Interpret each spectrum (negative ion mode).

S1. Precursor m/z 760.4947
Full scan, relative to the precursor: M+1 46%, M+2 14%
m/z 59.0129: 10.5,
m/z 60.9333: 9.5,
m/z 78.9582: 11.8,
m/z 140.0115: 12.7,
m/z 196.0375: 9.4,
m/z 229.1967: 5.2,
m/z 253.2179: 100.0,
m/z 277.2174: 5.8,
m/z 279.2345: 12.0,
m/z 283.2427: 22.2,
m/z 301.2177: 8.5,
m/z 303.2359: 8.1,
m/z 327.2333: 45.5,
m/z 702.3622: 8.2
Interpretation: Lipid: PE 16:1_22:6 (C43H72NO8P, [M-H]-). Retention time: 541 s.
Peak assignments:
- 327.2333 = C22H31O2-
- 301.2177 = C20H29O2-
- 279.2345 = C18H31O2-
- 253.2179 = C16H29O2-
- 229.1967 = C17H25-
- 140.0115 = C2H7NO4P-

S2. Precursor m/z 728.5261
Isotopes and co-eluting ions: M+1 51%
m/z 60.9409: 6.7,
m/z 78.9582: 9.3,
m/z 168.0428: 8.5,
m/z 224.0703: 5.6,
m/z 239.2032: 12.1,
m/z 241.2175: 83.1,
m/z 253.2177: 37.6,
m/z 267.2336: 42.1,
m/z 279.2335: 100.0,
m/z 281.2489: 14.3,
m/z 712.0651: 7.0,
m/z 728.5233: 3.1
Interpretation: C40H75NO8P-; most likely C40H76NO8P as [M-H]-. No structure assigned. Class: Glycerophospholipids. (p = 0.98). Retention time: 568 s.
Peak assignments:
- 728.5233 = precursor
- 281.2489 = C18H33O2-
- 279.2335 = C18H31O2-
- 267.2336 = C17H31O2-
- 253.2177 = C16H29O2-
- 241.2175 = C15H29O2-
- 239.2032 = C15H27O2-
- 224.0703 = C7H15NO5P-
- 168.0428 = C4H11NO4P-

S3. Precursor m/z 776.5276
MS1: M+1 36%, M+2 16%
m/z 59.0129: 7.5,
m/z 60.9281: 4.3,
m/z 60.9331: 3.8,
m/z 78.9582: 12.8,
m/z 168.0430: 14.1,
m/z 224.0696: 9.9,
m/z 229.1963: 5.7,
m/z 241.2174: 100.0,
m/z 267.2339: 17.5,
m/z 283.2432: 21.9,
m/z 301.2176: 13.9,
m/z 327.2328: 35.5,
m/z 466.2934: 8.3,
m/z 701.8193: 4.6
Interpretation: C44H75NO8P-; most likely C44H76NO8P as [M-H]-. No structure assigned. Class: Glycerophospholipids. (p = 0.94). Retention time: 538 s.
Peak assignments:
- 327.2328 = C15H36O5P-
- 301.2176 = C20H29O2-
- 267.2339 = C17H31O2-
- 241.2174 = C15H29O2-
- 229.1963 = C17H25-
- 224.0696 = C7H15NO5P-
- 168.0430 = C4H11NO4P-
Possible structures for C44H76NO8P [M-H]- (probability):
- 0.18 CCC=CCC=CCC=CCC=CCC=CCC=CCCC(=O)OCC(COP(=O)(O)OCCN(C)C)OC(=O)CCCCCCCCCCCCCC
- 0.17 CCC=CCC=CCC=CCC=CCC=CCC=CCCC(=O)OC(COC(=O)CCCCCCCCCCCCCC)COP(=O)(O)OCCN(C)C
- 0.65 something else

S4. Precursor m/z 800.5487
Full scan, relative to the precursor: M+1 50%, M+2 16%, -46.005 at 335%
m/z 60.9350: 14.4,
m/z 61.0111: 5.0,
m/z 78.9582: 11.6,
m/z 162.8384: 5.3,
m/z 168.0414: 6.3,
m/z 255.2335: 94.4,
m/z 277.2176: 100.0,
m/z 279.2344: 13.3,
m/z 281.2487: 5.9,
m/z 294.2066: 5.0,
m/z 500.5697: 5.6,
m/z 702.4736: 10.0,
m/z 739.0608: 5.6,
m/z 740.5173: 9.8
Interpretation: Ion formula C43H79NO10P-; adduct and structure open. Class: Glycerophospholipids. (p = 1.00). Retention time: 584 s.
Peak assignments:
- 702.4736 = C37H69NO9P- (C6H10O lost)
- 279.2344 = C18H31O2-
- 277.2176 = C18H29O2-
- 255.2335 = C16H31O2-

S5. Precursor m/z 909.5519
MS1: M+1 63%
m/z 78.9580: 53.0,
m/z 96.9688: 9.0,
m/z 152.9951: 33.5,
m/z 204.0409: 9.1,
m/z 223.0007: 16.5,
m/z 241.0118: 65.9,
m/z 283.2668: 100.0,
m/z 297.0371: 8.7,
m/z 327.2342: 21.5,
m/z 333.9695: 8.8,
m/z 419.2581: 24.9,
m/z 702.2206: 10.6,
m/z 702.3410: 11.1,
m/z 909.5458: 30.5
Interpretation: Lipid: PI 18:0_22:6 (C49H83O13P, [M-H]-). Retention time: 596 s.
Peak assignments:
- 909.5458 = precursor
- 702.3410 = C34H55O13P-•
- 419.2581 = C21H40O6P-
- 327.2342 = C22H31O2-

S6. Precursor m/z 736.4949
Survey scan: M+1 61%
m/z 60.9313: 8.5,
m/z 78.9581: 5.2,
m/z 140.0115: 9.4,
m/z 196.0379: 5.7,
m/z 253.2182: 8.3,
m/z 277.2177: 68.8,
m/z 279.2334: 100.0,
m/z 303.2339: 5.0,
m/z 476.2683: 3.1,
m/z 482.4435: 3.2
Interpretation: Head-group and chain ions give phosphatidylethanolamine: PE 18:2_18:3, C41H72NO8P, [M-H]-. Retention time: 542 s.
Peak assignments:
- 303.2339 = C20H31O2-
- 279.2334 = C18H31O2-
- 277.2177 = C18H29O2-
- 253.2182 = C16H29O2-
- 196.0379 = C5H11NO5P-
- 140.0115 = C2H7NO4P-

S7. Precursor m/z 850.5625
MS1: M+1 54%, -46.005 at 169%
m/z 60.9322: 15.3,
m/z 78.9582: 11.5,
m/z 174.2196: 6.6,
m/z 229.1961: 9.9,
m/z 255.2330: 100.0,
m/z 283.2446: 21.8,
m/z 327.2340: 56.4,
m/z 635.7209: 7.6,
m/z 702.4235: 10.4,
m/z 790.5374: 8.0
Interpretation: Ion formula C47H81NO10P-; adduct and structure open. Class: Glycerophospholipids. (p = 0.99). Retention time: 590 s.
Peak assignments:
- 327.2340 = C22H31O2-
- 283.2446 = C21H31-
- 255.2330 = C16H31O2-

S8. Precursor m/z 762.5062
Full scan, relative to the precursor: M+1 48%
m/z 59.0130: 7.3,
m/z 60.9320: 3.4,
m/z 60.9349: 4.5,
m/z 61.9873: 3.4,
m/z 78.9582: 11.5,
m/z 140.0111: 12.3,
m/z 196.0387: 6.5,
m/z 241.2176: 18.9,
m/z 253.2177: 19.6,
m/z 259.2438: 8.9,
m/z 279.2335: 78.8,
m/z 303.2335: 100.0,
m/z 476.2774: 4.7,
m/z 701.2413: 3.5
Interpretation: PE 18:2_20:4, C43H74NO8P, [M-H]-; phosphatidylethanolamine by its class-specific fragments. Retention time: 562 s.
Peak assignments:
- 303.2335 = C20H31O2-
- 279.2335 = C18H31O2-
- 259.2438 = C19H31-
- 253.2177 = C16H29O2-
- 241.2176 = C15H29O2-
- 196.0387 = C5H11NO5P-
- 140.0111 = C6H4O4-•

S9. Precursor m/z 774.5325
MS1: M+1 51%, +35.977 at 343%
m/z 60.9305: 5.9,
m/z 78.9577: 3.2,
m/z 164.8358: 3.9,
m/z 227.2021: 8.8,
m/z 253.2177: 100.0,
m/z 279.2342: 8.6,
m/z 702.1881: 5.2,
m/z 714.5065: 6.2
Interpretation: [M+HCOO]- of PC 16:1_16:1, C40H76NO8P (rule-based lipid annotation). Retention time: 540 s.
Peak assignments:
- 279.2342 = C18H31O2-
- 253.2177 = C16H29O2-
- 227.2021 = C14H27O2-

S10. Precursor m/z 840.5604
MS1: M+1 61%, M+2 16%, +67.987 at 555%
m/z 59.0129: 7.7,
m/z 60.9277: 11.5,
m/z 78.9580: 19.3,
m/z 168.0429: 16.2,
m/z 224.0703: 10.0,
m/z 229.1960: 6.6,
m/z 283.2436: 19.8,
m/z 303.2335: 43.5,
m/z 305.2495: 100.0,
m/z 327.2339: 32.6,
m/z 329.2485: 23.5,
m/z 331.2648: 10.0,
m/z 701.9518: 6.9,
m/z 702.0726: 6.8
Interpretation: Not annotated. Retention time: 541 s.

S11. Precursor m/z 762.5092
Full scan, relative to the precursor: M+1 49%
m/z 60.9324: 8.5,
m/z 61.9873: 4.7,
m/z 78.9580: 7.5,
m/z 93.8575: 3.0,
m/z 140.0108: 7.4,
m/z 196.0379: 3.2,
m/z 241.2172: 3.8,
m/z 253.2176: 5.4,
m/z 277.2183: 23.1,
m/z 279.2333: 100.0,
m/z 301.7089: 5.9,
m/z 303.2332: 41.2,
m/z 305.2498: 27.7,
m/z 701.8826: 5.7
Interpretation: phosphatidylethanolamine; PE 38:6; C43H74NO8P; [M-H]-. Retention time: 551 s.
Peak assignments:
- 305.2498 = C20H33O2-
- 303.2332 = C20H31O2-
- 279.2333 = C18H31O2-
- 277.2183 = C18H29O2-
- 253.2176 = C16H29O2-

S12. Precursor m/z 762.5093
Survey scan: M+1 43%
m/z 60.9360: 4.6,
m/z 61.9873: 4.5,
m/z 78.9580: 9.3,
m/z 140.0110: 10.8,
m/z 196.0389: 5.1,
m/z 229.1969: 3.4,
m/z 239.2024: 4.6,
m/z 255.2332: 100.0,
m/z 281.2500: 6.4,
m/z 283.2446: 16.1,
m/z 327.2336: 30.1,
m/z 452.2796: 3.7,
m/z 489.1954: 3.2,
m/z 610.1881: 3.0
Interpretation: Lipid: PE 16:0_22:6 (C43H74NO8P, [M-H]-). Retention time: 585 s.
Peak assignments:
- 327.2336 = C22H31O2-
- 283.2446 = C21H31-
- 281.2500 = C18H33O2-
- 255.2332 = C16H31O2-
- 239.2024 = C15H27O2-
- 196.0389 = C5H11NO5P-

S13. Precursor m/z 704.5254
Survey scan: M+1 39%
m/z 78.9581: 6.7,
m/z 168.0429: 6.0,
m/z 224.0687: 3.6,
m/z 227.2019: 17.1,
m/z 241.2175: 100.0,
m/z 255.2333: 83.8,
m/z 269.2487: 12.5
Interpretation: C38H75NO8P-; most likely C38H76NO8P as [M-H]-. No structure assigned. Class: Glycerophospholipids. (p = 0.99). Retention time: 604 s.
Peak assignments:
- 269.2487 = C17H33O2-
- 255.2333 = C16H31O2-
- 241.2175 = C15H29O2-
- 227.2019 = C14H27O2-
- 168.0429 = C4H11NO4P-
Possible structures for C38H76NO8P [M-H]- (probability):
- 0.13 PE-NMe2(16:0/15:0), CCCCCCCCCCCCCCCC(=O)OCC(COP(=O)(O)OCCN(C)C)OC(=O)CCCCCCCCCCCCCC
- 0.87 something else

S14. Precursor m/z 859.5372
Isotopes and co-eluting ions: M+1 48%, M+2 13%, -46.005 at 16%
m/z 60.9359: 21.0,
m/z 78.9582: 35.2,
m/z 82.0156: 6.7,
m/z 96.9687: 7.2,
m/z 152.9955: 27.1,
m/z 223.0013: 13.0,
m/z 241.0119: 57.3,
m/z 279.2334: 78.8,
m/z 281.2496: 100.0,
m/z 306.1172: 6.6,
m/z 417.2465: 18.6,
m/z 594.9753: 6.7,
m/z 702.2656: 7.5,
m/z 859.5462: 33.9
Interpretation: Lipid: PI 18:1_18:2 (C45H81O13P, [M-H]-). Retention time: 570 s.
Peak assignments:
- 859.5462 = precursor
- 417.2465 = C28H33O3-
- 281.2496 = C18H33O2-
- 279.2334 = C18H31O2-
- 241.0119 = C6H10O8P-
- 223.0013 = C6H8O7P-
- 152.9955 = C3H6O5P-

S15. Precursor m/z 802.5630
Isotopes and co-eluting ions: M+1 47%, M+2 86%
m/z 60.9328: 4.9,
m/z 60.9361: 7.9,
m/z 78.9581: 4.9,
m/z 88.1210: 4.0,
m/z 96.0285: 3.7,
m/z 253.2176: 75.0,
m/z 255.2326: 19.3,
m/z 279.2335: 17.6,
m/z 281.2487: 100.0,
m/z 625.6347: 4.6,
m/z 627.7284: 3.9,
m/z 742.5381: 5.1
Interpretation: Fragments are those of a phosphatidylcholine. Mass fits PC 16:1_18:1, C42H80NO8P, as [M+HCOO]-. Double-bond positions are not determined. Retention time: 595 s.
Peak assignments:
- 279.2335 = C18H31O2-
- 253.2176 = C16H29O2-

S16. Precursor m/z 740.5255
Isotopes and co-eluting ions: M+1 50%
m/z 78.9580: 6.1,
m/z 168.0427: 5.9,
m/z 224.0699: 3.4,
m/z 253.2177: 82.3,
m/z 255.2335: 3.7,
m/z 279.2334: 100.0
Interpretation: C41H75NO8P-; most likely C41H76NO8P as [M-H]-. No structure assigned. Class: Glycerophospholipids. (p = 0.94). Retention time: 548 s.
Peak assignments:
- 279.2334 = C18H31O2-
- 253.2177 = C16H29O2-
Possible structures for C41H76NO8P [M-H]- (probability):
- 0.13 CCCCCC=CCC=CCCCCCCCC(=O)OCC(COP(=O)(O)OCCN(C)C)OC(=O)CCCCCCCC=CCCCCCC
- 0.05 CCCCCC=CCC=CCCCCCCCC(=O)OC(COC(=O)CCCCCCCC=CCCCCCC)COP(=O)(O)OCCN(C)C
- 0.82 something else

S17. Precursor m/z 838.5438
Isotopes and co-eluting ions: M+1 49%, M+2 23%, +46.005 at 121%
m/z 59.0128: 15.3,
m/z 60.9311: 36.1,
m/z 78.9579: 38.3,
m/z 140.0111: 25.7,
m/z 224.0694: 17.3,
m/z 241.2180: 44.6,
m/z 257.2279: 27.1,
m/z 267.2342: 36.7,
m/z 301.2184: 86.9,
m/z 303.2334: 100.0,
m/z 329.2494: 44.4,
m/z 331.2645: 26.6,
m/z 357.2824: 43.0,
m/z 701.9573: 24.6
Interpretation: [M-H]- of PE 44:10, C49H78NO8P (rule-based lipid annotation). Retention time: 565 s.
Peak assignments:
- 357.2824 = C24H37O2-
- 331.2645 = C22H35O2-
- 329.2494 = C22H33O2-
- 303.2334 = C20H31O2-
- 301.2184 = C20H29O2-
- 267.2342 = C17H31O2-
- 257.2279 = C19H29-
- 241.2180 = C15H29O2-
- 224.0694 = C7H15NO5P-
- 140.0111 = C6H4O4-•

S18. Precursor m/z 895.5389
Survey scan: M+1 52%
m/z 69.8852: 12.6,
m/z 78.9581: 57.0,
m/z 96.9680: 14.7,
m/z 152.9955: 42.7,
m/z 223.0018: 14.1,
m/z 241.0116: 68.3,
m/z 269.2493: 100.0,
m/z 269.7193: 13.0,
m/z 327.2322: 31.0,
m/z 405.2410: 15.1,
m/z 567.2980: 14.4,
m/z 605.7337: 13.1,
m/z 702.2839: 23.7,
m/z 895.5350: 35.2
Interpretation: [M-H]- of PI 17:0_22:6, C48H81O13P (rule-based lipid annotation). Retention time: 554 s.
Peak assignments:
- 895.5350 = precursor
- 567.2980 = C26H48O11P-
- 327.2322 = C15H36O5P-
- 269.2493 = C17H33O2-
- 223.0018 = C6H8O7P-
- 152.9955 = C3H6O5P-

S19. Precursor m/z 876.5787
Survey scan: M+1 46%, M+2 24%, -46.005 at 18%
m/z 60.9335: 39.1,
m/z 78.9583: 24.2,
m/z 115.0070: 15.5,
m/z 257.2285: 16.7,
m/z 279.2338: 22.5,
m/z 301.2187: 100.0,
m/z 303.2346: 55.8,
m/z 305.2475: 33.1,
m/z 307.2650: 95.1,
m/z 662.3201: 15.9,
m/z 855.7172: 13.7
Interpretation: Ion formula C49H83NO10P-; adduct and structure open. Class: Glycerophospholipids. (p = 0.96). Retention time: 564 s.
Peak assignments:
- 307.2650 = C20H35O2-
- 303.2346 = C20H31O2-
- 301.2187 = C20H29O2-
- 279.2338 = C18H31O2-
- 257.2285 = C19H29-

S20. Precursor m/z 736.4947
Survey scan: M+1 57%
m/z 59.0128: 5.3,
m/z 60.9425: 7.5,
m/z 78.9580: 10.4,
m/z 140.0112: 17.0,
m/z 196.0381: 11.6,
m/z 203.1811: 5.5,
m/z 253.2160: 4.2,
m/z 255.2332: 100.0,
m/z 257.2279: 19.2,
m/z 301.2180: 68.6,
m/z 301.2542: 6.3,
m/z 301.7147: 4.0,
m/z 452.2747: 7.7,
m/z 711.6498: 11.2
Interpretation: phosphatidylethanolamine; PE 16:0_20:5; C41H72NO8P; [M-H]-. Chain lengths come from the fragments; sn-positions and double-bond positions are open. Retention time: 576 s.
Peak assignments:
- 301.2542 = C21H33O-
- 301.2180 = C20H29O2-
- 257.2279 = C19H29-
- 255.2332 = C16H31O2-
- 203.1811 = C15H23-
- 196.0381 = C5H11NO5P-
- 140.0112 = C6H4O4-•

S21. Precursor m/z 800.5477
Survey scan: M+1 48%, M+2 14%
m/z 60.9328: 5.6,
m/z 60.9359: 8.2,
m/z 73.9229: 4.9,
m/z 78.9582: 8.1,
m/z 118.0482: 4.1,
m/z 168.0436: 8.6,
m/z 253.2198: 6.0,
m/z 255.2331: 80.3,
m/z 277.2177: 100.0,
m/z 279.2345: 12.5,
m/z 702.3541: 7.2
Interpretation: C43H79NO10P-; most likely C42H78NO8P as [M+HCOO]-. No structure assigned. Class: Glycerophospholipids. (p = 0.95). Retention time: 572 s.
Peak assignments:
- 279.2345 = C18H31O2-
- 277.2177 = C18H29O2-
- 255.2331 = C16H31O2-
- 168.0436 = C4H11NO4P-

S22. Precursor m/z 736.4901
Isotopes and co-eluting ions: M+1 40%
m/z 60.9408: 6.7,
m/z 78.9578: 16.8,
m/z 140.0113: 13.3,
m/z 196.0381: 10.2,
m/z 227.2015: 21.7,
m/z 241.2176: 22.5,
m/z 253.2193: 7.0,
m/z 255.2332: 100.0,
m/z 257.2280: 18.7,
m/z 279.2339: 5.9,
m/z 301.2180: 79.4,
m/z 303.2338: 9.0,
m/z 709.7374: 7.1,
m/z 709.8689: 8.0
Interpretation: phosphatidylethanolamine; PE 16:0_20:5; C41H72NO8P; [M-H]-. Retention time: 565 s.
Peak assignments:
- 303.2338 = C20H31O2-
- 301.2180 = C20H29O2-
- 279.2339 = C18H31O2-
- 257.2280 = C19H29-
- 255.2332 = C16H31O2-
- 253.2193 = C16H29O2-
- 241.2176 = C15H29O2-
- 196.0381 = C5H11NO5P-
- 140.0113 = C6H4O4-•

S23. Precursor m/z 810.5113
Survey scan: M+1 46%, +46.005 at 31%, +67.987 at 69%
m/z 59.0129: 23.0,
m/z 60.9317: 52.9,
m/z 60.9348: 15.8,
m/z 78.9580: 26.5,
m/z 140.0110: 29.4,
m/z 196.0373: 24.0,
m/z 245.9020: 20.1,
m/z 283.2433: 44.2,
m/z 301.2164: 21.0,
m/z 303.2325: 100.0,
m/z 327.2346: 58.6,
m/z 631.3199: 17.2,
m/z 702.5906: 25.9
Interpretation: phosphatidylethanolamine; PE 20:4_22:6; C47H74NO8P; [M-H]-. Chain lengths come from the fragments; sn-positions and double-bond positions are open. Retention time: 545 s.
Peak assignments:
- 327.2346 = C22H31O2-
- 283.2433 = C21H31-

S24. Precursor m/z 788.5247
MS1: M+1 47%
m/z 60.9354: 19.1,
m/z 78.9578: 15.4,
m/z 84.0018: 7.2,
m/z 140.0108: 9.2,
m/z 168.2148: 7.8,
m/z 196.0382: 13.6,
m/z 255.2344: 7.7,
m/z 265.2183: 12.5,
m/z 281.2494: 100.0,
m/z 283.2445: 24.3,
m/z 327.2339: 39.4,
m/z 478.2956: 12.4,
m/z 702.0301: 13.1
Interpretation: [M-H]- of PE 18:1_22:6, C45H76NO8P (rule-based lipid annotation). Double-bond positions are not determined. Retention time: 597 s.
Peak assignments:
- 478.2956 = C23H45NO7P-
- 327.2339 = C22H31O2-
- 283.2445 = C21H31-
- 281.2494 = C18H33O2-
- 265.2183 = C17H29O2-
- 255.2344 = C16H31O2-
- 196.0382 = C5H11NO5P-

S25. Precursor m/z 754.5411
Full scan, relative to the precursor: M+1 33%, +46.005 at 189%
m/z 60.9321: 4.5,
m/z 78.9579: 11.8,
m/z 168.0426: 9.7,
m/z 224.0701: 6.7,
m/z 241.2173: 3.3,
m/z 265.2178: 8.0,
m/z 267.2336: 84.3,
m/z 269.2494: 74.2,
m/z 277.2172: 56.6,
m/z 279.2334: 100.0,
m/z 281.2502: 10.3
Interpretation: C42H77NO8P-; most likely C42H78NO8P as [M-H]-. No structure assigned. Class: Glycerophospholipids. (p = 0.94). Retention time: 577 s.
Peak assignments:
- 281.2502 = C18H33O2-
- 279.2334 = C18H31O2-
- 269.2494 = C17H33O2-
- 267.2336 = C17H31O2-
- 265.2178 = C17H29O2-
- 224.0701 = C7H15NO5P-

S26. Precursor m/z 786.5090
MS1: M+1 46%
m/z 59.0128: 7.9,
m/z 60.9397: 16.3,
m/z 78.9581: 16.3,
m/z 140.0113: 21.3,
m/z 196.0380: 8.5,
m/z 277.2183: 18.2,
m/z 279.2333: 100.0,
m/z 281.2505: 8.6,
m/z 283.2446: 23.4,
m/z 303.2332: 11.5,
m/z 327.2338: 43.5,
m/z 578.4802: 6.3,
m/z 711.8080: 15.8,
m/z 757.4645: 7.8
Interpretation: phosphatidylethanolamine; PE 18:2_22:6; C45H74NO8P; [M-H]-. Retention time: 558 s.
Peak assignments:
- 578.4802 = C35H64NO5-
- 327.2338 = C22H31O2-
- 303.2332 = C20H31O2-
- 283.2446 = C21H31-
- 281.2505 = C18H33O2-
- 279.2333 = C18H31O2-
- 277.2183 = C18H29O2-
- 196.0380 = C5H11NO5P-
- 140.0113 = C6H4O4-•

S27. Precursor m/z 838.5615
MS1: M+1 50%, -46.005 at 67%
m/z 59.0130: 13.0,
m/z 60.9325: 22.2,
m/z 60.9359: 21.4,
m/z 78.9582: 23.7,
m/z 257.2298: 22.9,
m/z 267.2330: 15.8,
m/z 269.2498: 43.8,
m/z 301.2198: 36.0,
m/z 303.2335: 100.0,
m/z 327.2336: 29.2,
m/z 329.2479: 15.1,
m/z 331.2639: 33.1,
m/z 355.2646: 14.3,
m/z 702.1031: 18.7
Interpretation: Ion formula C46H81NO10P-; adduct and structure open. Class: Glycerophospholipids. (p = 0.96). Retention time: 568 s.
Peak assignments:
- 355.2646 = C24H35O2-
- 327.2336 = C22H31O2-
- 303.2335 = C20H31O2-
- 269.2498 = C17H33O2-

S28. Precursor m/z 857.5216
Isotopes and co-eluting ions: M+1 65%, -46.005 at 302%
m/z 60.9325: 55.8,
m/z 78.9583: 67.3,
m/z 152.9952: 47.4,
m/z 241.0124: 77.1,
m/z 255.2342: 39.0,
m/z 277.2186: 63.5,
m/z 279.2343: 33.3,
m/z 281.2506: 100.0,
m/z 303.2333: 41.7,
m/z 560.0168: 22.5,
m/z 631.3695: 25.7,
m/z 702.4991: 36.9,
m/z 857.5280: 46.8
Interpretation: Level 3: PI 36:4 | C45H79O13P | [M-H]-. Retention time: 540 s.
Peak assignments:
- 857.5280 = precursor
- 303.2333 = C20H31O2-
- 281.2506 = C18H33O2-
- 279.2343 = C18H31O2-
- 277.2186 = C18H29O2-
- 255.2342 = C16H31O2-
- 241.0124 = C6H10O8P-

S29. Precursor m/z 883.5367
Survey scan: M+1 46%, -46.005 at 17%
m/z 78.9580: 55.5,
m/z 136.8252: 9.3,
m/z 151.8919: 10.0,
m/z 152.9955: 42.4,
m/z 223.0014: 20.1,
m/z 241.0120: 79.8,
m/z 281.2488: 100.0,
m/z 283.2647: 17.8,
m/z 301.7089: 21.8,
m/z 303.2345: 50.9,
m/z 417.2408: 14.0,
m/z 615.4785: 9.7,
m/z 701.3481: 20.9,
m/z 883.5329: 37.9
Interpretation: Lipid: PI 18:1_20:4 (C47H81O13P, [M-H]-). Retention time: 563 s.
Peak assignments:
- 883.5329 = precursor
- 615.4785 = C35H68O6P-
- 303.2345 = C20H31O2-
- 283.2647 = C18H35O2-
- 241.0120 = C6H10O8P-
- 223.0014 = C6H8O7P-
- 152.9955 = C3H6O5P-

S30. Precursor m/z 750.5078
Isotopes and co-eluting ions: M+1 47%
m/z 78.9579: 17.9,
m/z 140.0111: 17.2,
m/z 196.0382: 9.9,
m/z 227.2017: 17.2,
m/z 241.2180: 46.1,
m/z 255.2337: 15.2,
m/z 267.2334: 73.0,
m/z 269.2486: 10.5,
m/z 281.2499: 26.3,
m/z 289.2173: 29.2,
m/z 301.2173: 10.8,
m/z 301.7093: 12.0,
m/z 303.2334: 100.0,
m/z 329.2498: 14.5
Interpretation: [M-H]- of PE 37:5, C42H74NO8P (rule-based lipid annotation). Retention time: 580 s.
Peak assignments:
- 329.2498 = C22H33O2-
- 303.2334 = C20H31O2-
- 281.2499 = C18H33O2-
- 267.2334 = C17H31O2-
- 255.2337 = C16H31O2-
- 241.2180 = C15H29O2-
- 227.2017 = C14H27O2-
- 196.0382 = C5H11NO5P-

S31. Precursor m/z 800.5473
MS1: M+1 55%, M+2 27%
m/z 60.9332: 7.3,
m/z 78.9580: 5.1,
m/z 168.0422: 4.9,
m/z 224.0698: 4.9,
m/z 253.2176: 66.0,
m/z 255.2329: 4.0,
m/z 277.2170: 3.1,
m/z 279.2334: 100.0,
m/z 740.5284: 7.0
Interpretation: Head-group and chain ions give phosphatidylcholine: PC 16:1_18:2, C42H78NO8P, [M+HCOO]-. Retention time: 549 s.
Peak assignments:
- 740.5284 = C41H75NO8P- (C2H4O2 lost)
- 279.2334 = C18H31O2-
- 253.2176 = C16H29O2-
- 224.0698 = C7H15NO5P-

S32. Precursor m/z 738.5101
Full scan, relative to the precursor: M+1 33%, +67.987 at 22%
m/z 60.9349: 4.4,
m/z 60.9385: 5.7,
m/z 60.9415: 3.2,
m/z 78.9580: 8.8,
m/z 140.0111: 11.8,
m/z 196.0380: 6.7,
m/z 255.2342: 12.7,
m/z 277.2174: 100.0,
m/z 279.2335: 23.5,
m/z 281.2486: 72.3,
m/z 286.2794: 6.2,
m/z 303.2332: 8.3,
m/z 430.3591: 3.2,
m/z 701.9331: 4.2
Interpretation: [M-H]- of PE 18:1_18:3, C41H74NO8P (rule-based lipid annotation). Retention time: 587 s.
Peak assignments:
- 303.2332 = C20H31O2-
- 279.2335 = C18H31O2-
- 255.2342 = C16H31O2-
- 196.0380 = C5H11NO5P-

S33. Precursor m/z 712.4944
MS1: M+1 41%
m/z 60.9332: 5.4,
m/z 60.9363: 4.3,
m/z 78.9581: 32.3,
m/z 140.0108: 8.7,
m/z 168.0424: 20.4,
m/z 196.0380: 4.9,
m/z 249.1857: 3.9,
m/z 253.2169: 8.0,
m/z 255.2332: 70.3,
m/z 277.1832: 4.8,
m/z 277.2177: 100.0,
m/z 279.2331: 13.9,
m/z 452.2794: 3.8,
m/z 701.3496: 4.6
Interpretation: Head-group and chain ions give phosphatidylethanolamine: PE 16:0_18:3, C39H72NO8P, [M-H]-. Retention time: 586 s.
Peak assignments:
- 277.2177 = C18H29O2-
- 255.2332 = C16H31O2-
- 196.0380 = C5H11NO5P-

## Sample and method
Species: Danio rerio
MS platform: Thermo Q Exactive HF-X Orbitrap
Method: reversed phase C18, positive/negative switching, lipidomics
Time: 4 weeks
Material: muscle
Genotype: tango2 mutant
Sample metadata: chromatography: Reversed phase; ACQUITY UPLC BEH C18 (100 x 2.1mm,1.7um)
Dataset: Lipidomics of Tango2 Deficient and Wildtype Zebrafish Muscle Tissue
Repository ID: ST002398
